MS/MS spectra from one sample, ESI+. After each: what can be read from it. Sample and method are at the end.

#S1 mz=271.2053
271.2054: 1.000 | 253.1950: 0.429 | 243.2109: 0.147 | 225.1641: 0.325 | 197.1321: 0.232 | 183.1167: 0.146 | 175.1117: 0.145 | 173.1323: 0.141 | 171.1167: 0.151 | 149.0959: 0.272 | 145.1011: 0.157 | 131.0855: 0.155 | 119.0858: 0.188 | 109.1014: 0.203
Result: Composition C19H27O+; not identified further. RT = 254 s.
Peak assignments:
109.1014 = C8H13+
119.0858 = C9H11+
131.0855 = C10H11+
145.1011 = C11H13+
149.0959 = C10H13O+
171.1167 = C13H15+
173.1323 = C13H17+
175.1117 = C12H15O+
183.1167 = C14H15+
197.1321 = C15H17+
225.1641 = C17H21+
243.2109 = C18H27+
253.1950 = C19H25+
271.2054 = precursor

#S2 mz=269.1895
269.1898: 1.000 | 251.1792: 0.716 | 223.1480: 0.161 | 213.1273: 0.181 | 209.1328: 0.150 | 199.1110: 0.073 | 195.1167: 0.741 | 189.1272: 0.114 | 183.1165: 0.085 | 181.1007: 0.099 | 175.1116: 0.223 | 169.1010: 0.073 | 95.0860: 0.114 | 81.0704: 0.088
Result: Composition C19H25O+; not identified further. RT = 262 s.
Peak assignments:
81.0704 = C6H9+
95.0860 = C7H11+
169.1010 = C13H13+
175.1116 = C12H15O+
181.1007 = C14H13+
183.1165 = C14H15+
189.1272 = C13H17O+
195.1167 = C15H15+
209.1328 = C16H17+
213.1273 = C15H17O+
223.1480 = C17H19+
251.1792 = C19H23+
269.1898 = precursor

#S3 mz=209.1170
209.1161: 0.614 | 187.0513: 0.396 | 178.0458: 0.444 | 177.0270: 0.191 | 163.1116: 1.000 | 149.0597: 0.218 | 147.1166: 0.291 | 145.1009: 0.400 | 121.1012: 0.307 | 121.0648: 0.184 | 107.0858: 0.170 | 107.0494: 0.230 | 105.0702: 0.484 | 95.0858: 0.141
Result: Composition C12H17O3+; not identified further. RT = 253 s.
Peak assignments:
95.0858 = C7H11+
105.0702 = C8H9+
107.0494 = C7H7O+
107.0858 = C8H11+
121.0648 = C8H9O+
121.1012 = C9H13+
145.1009 = C11H13+
147.1166 = C11H15+
149.0597 = C9H9O2+
163.1116 = C11H15O+
209.1161 = precursor

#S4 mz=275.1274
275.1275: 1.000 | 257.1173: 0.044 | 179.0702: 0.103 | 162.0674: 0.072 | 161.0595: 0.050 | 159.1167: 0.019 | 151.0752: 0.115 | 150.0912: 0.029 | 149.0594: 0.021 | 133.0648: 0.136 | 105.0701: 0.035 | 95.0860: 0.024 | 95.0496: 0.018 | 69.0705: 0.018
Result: Composition C16H19O4+; not identified further. RT = 263 s.
Peak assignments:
69.0705 = C5H9+
95.0496 = C6H7O+
95.0860 = C7H11+
105.0701 = C8H9+
133.0648 = C9H9O+
149.0594 = C9H9O2+
151.0752 = C9H11O2+
159.1167 = C12H15+
161.0595 = C10H9O2+
162.0674 = C10H10O2+•
179.0702 = C10H11O3+
257.1173 = C16H17O3+
275.1275 = precursor

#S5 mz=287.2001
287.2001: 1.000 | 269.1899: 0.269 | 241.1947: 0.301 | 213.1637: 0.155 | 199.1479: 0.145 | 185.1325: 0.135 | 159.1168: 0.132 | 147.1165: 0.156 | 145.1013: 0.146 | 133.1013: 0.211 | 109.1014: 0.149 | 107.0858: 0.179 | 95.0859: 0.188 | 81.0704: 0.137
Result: Composition C19H27O2+; not identified further. RT = 259 s.
Peak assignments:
81.0704 = C6H9+
95.0859 = C7H11+
107.0858 = C8H11+
109.1014 = C8H13+
133.1013 = C10H13+
145.1013 = C11H13+
147.1165 = C11H15+
159.1168 = C12H15+
185.1325 = C14H17+
199.1479 = C15H19+
213.1637 = C16H21+
241.1947 = C18H25+
269.1899 = C19H25O+
287.2001 = precursor

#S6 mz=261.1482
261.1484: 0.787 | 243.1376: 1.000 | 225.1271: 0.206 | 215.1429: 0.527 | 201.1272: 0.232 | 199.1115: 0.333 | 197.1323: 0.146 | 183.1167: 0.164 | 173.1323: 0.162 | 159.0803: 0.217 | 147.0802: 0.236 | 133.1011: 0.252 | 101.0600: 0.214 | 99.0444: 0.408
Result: C16H21O3+; most likely C16H20O3 as [M+H]+. No structure assigned. RT = 255 s.
Peak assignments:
99.0444 = C5H7O2+
101.0600 = C5H9O2+
133.1011 = C10H13+
147.0802 = C10H11O+
159.0803 = C11H11O+
173.1323 = C13H17+
183.1167 = C14H15+
197.1323 = C15H17+
199.1115 = C14H15O+
201.1272 = C14H17O+
215.1429 = C15H19O+
225.1271 = C16H17O+
243.1376 = C16H19O2+
261.1484 = precursor
Chance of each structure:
CC(O)C=CC1C=CC(=O)C1=CCCCCCC(=O)O as [M+H-H2O]+: 5%
CC=CCC1C=CC(=O)C1=CCC1CCCC(=O)O1 as [M+H]+: 5%
other: 90%

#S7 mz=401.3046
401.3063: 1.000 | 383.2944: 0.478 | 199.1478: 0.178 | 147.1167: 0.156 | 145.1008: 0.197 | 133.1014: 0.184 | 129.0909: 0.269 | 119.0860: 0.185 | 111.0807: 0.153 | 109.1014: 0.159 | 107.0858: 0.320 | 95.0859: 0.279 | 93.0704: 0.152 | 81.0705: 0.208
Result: Composition C26H41O3+; not identified further. Class: Steroids and steroid derivatives. RT = 261 s.
Peak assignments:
81.0705 = C6H9+
93.0704 = C7H9+
95.0859 = C7H11+
107.0858 = C8H11+
109.1014 = C8H13+
111.0807 = C7H11O+
119.0860 = C9H11+
129.0909 = C7H13O2+
133.1014 = C10H13+
145.1008 = C11H13+
147.1167 = C11H15+
199.1478 = C15H19+
383.2944 = C26H39O2+
401.3063 = precursor

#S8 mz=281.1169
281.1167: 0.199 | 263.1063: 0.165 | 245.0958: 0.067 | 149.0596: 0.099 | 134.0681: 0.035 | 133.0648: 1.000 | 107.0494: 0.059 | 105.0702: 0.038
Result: Composition C18H17O3+; not identified further. Class: Furanoid lignans. RT = 252 s.
Peak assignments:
107.0494 = C7H7O+
133.0648 = C9H9O+
149.0596 = C9H9O2+
245.0958 = C18H13O+
263.1063 = C18H15O2+
281.1167 = precursor
Chance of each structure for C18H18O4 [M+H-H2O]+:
Enterolactone, O=C1OCC(Cc2cccc(O)c2)C1Cc1cccc(O)c1: 30%
other: 70%

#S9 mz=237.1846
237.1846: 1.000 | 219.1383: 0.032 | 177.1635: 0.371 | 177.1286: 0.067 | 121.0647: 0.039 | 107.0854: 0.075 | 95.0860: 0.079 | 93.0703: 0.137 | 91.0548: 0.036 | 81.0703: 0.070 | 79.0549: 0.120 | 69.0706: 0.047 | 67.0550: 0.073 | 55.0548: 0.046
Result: C15H25O2+; most likely C15H24O2 as [M+H]+. No structure assigned. RT = 254 s.
Peak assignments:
55.0548 = C4H7+
67.0550 = C5H7+
69.0706 = C5H9+
79.0549 = C6H7+
81.0703 = C6H9+
91.0548 = C7H7+
93.0703 = C7H9+
95.0860 = C7H11+
107.0854 = C8H11+
121.0647 = C8H9O+
177.1286 = C12H17O+
177.1635 = C13H21+
237.1846 = precursor

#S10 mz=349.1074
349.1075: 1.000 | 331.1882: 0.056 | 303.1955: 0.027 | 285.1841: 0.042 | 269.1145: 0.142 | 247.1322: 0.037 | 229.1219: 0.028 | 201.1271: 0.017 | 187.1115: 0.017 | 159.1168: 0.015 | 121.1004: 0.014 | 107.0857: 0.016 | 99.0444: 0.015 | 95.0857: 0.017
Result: C16H22NaO5S+; most likely C16H22O5S as [M+Na]+. No structure assigned. RT = 247 s.
Peak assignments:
95.0857 = C7H11+
99.0444 = C5H7O2+
107.0857 = C8H11+
121.1004 = C9H13+
159.1168 = C12H15+
187.1115 = C13H15O+
201.1271 = C14H17O+
229.1219 = C15H17O2+
269.1145 = C15H18NaO3+
349.1075 = precursor

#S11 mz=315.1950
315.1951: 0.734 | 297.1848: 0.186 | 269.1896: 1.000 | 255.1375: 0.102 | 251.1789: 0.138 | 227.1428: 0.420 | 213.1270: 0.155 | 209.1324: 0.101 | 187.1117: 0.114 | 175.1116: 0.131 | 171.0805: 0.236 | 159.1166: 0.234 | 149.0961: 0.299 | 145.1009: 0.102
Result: Composition C20H27O3+; not identified further. RT = 257 s.
Peak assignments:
145.1009 = C11H13+
149.0961 = C10H13O+
159.1166 = C12H15+
171.0805 = C12H11O+
175.1116 = C12H15O+
187.1117 = C13H15O+
209.1324 = C16H17+
213.1270 = C15H17O+
227.1428 = C16H19O+
251.1789 = C19H23+
255.1375 = C17H19O2+
269.1896 = C19H25O+
297.1848 = C20H25O2+
315.1951 = precursor

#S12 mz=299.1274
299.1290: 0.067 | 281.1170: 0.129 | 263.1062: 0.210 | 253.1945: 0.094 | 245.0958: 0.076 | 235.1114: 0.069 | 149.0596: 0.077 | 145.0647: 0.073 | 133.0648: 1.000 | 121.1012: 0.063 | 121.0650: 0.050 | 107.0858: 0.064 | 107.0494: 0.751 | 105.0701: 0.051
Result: Level 2: Enterolactone | C18H18O4 | [M+H]+ | O=C1OCC(Cc2cccc(O)c2)C1Cc1cccc(O)c1 A positional isomer or stereoisomer could give the same spectrum. (Lignans, neolignans and related compounds > Furanoid lignans). RT = 252 s.
Peak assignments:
105.0701 = C8H9+
107.0494 = C7H7O+
121.0650 = C8H9O+
133.0648 = C9H9O+
145.0647 = C10H9O+
149.0596 = C9H9O2+
235.1114 = C17H15O+
245.0958 = C18H13O+
263.1062 = C18H15O2+
281.1170 = C18H17O3+
299.1290 = precursor

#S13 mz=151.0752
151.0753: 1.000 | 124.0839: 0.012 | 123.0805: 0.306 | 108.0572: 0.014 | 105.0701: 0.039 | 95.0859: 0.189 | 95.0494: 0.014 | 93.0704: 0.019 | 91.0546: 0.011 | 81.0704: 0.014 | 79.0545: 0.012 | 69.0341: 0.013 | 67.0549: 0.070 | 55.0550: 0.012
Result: C9H11O2+; most likely C9H10O2 as [M+H]+. No structure assigned. RT = 255 s.
Peak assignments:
55.0550 = C4H7+
67.0549 = C5H7+
69.0341 = C4H5O+
81.0704 = C6H9+
93.0704 = C7H9+
95.0494 = C6H7O+
95.0859 = C7H11+
105.0701 = C8H9+
123.0805 = C8H11O+
151.0753 = precursor
Chance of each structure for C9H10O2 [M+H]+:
2-Ethyl-4-(2-furanyl)-2-propenal, CCC(C=O)=Cc1ccco1: 12%
2-methyl-3-(3-methylfuran-2-yl)prop-2-enal, CC(C=O)=Cc1occc1C: 6%
other: 82%

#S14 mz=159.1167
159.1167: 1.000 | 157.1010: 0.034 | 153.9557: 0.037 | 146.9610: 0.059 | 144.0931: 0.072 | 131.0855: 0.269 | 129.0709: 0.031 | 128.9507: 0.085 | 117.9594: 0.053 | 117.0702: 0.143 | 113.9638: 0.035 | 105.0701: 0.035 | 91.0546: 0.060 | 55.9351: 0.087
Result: Composition C12H15+; not identified further. May be an in-source fragment. RT = 247 s.
Peak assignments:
91.0546 = C7H7+
105.0701 = C8H9+
117.0702 = C9H9+
129.0709 = C10H9+
131.0855 = C10H11+
144.0931 = C11H12+•
159.1167 = precursor

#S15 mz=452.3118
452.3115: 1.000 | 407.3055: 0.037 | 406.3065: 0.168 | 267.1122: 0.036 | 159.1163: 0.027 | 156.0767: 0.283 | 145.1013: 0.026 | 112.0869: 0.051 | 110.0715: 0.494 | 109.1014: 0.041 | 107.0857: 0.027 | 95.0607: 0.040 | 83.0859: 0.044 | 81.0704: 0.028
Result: C24H42N3O5+; most likely C24H41N3O5 as [M+H]+. No structure assigned. Class: Carboxylic acids and derivatives. RT = 252 s.
Peak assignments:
81.0704 = C6H9+
83.0859 = C6H11+
95.0607 = C5H7N2+
107.0857 = C8H11+
109.1014 = C8H13+
110.0715 = C5H8N3+
112.0869 = C5H10N3+
145.1013 = C11H13+
156.0767 = C6H10N3O2+
159.1163 = C12H15+
406.3065 = C23H40N3O3+
452.3115 = precursor
Chance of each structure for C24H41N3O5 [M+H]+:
O=C(O)CCCCCCCCCCCCCCCCC(=O)NC(Cc1cnc[nH]1)C(=O)O (in silico): 12%
O=C(CCCCCCCC1OC1CCCCCCCCO)NC(Cc1cnc[nH]1)C(=O)O (in silico): 4%
other: 84%

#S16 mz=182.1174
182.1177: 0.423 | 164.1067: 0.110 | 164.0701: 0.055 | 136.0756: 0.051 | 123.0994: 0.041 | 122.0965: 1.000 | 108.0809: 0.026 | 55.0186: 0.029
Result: Composition C10H16NO2+; not identified further. RT = 246 s.
Peak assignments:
122.0965 = C8H12N+
136.0756 = C8H10NO+
164.1067 = C10H14NO+
182.1177 = precursor

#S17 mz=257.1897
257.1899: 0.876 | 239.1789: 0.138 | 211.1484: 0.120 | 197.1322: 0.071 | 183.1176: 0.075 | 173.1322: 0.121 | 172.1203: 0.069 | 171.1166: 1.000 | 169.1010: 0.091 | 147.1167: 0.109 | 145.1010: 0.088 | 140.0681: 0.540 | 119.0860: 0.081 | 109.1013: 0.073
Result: Composition C18H25O+; not identified further. RT = 264 s.
Peak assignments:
109.1013 = C8H13+
119.0860 = C9H11+
145.1010 = C11H13+
147.1167 = C11H15+
169.1010 = C13H13+
171.1166 = C13H15+
173.1322 = C13H17+
183.1176 = C14H15+
197.1322 = C15H17+
211.1484 = C16H19+
239.1789 = C18H23+
257.1899 = precursor

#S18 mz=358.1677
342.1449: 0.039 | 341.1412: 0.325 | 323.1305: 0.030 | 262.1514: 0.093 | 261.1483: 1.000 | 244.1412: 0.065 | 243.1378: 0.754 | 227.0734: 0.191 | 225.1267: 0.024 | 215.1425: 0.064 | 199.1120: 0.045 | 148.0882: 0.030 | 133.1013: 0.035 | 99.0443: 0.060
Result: C17H28NO5S+; most likely C17H24O5S as [M+NH4]+. No structure assigned. RT = 264 s.
Peak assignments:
99.0443 = C5H7O2+
199.1120 = C14H15O+
215.1425 = C15H19O+
227.0734 = C11H15O3S+
243.1378 = C16H19O2+
261.1483 = C16H21O3+
341.1412 = C17H25O5S+

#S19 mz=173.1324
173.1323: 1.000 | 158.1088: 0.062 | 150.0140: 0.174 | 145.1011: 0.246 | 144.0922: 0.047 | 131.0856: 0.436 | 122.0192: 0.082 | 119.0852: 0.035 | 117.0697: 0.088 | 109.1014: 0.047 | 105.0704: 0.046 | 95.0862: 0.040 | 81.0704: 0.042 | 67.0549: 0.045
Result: Composition C13H17+; not identified further. RT = 249 s.
Peak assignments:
67.0549 = C5H7+
81.0704 = C6H9+
95.0862 = C7H11+
105.0704 = C8H9+
109.1014 = C8H13+
117.0697 = C9H9+
119.0852 = C9H11+
131.0856 = C10H11+
145.1011 = C11H13+
158.1088 = C12H14+•
173.1323 = precursor
Chance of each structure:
4,6,7-trimethyl-1,2,3,4-tetrahydronaphthalen-1-ol, Cc1cc2c(cc1C)C(O)CCC2C as [M+H-H2O]+: 5%
2,2,4,7-tetramethyl-1,3-dihydroinden-1-ol, Cc1ccc(C)c2c1CC(C)(C)C2O as [M+H-H2O]+: 4%
1,1,6-Trimethyl-1,2-dihydronaphthalene, Cc1ccc2c(c1)C=CCC2(C)C as [M+H]+: 3%
other: 88%

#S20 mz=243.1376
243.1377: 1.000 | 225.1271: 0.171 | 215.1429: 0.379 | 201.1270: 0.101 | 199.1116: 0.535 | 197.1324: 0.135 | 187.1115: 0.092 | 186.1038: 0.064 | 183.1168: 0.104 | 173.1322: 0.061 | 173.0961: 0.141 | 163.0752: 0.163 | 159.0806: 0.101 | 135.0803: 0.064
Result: Composition C16H19O2+; not identified further. RT = 256 s.
Peak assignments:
135.0803 = C9H11O+
159.0806 = C11H11O+
163.0752 = C10H11O2+
173.0961 = C12H13O+
173.1322 = C13H17+
183.1168 = C14H15+
186.1038 = C13H14O+•
187.1115 = C13H15O+
197.1324 = C15H17+
199.1116 = C14H15O+
201.1270 = C14H17O+
215.1429 = C15H19O+
225.1271 = C16H17O+
243.1377 = precursor

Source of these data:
Species: Rattus norvegicus
Instrument: Q Exactive
Sample metadata: strain: Sprague Dawley; treatment: prebiotic diet (GOS and polydextrose); method: C18 reverse phase, positive mode, Q Exactive; extract: methanol-water methanol-water (1:1); latitude and longitude as deposited: 42.06 N, 87.67 W; time: time point 2; material: feces
Dataset: ONR Primary - Stool and Plasma
